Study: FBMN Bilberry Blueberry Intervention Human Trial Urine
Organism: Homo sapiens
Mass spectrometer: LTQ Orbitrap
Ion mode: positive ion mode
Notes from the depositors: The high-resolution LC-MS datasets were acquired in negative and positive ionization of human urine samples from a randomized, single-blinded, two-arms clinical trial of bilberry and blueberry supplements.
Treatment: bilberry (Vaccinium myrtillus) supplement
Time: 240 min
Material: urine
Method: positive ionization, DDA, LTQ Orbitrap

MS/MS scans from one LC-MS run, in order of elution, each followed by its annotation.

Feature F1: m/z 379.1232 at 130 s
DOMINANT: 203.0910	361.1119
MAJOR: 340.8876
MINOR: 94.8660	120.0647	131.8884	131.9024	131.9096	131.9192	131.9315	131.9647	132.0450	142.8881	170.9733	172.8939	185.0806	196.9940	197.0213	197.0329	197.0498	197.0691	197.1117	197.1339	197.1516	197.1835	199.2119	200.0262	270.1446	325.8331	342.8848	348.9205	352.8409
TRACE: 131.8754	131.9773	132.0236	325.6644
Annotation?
mefloquine, OC(c1cc(C(F)(F)F)nc2c(C(F)(F)F)cccc12)C1CCCCN1; C17H16F6N2O, [M+H]+. No standard was run. Likely class: Quinolines and derivatives. Confidence 1.00.
Chance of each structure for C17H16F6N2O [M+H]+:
mefloquine, OC(c1cc(C(F)(F)F)nc2c(C(F)(F)F)cccc12)C1CCCCN1, p=1.00
none of these, p=0.00

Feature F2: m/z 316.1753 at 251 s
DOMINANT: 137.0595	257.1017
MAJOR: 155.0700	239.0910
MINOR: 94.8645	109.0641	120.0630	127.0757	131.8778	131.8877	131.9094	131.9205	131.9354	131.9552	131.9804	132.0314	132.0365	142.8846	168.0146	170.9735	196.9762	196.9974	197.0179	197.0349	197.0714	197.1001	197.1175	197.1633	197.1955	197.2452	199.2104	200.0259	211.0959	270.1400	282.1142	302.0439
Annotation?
The ion is C15H26NO6+. Confidence 0.95.

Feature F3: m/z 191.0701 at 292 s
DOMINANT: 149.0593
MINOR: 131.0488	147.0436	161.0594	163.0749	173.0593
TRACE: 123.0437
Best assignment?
The ion is C11H11O3+. Confidence 1.00.

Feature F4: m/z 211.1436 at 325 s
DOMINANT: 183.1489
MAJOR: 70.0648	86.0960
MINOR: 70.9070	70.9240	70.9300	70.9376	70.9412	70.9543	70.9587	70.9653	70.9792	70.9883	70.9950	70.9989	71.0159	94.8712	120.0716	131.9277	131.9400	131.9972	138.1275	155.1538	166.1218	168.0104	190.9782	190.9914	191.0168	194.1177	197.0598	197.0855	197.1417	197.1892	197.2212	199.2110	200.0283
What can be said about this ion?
Fragment formulas: 183.1489 C10H19N2O+, 86.0960 C5H12N+, 70.0648 C4H8N+. The ion is C11H19N2O2+. Likely class: Carboxylic acids and derivatives. Confidence 0.96.

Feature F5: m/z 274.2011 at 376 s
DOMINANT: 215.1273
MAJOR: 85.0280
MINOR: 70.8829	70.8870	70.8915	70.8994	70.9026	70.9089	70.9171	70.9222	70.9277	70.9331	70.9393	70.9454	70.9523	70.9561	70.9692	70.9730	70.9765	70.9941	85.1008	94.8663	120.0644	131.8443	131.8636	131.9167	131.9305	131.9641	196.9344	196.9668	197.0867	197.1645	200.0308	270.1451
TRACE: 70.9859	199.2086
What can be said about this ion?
Main product ions: 215.1273 C11H19O4+, 85.0280 C4H5O2+. The ion is C14H28NO4+. Confidence 0.91.

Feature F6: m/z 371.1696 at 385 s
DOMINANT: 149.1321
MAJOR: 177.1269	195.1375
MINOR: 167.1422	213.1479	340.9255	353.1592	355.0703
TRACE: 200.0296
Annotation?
C18H27O8+; most likely C18H26O8 as [M+H]+. No structure assigned. Confidence 0.72.

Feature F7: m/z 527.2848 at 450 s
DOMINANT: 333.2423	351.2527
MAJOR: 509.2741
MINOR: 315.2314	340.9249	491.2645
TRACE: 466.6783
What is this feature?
Main product ions: 509.2741 C27H41O9+, 491.2645 C27H39O8+, 351.2527 C21H35O4+, 333.2423 C21H33O3+, 315.2314 C21H31O2+. The ion is C27H43O10+. Confidence 0.93.

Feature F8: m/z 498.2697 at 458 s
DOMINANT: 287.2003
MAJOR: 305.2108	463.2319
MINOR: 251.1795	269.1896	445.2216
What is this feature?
Fragments: 463.2319 C25H35O8+, 445.2216 C25H33O7+, 305.2108 C19H29O3+, 287.2003 C19H27O2+, 269.1896 C19H25O+, 251.1795 C19H23+. C25H40NO9+; most likely C25H36O9 as [M+NH4]+. No structure assigned. Likely class: Steroids and steroid derivatives. Confidence 0.98.
Chance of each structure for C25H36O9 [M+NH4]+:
11-Oxo-androsterone glucuronide, CC12CC(=O)C3C(CCC4CC(OC5OC(C(=O)O)C(O)C(O)C5O)CCC43C)C1CCC2=O, p=0.31
none of these, p=0.69
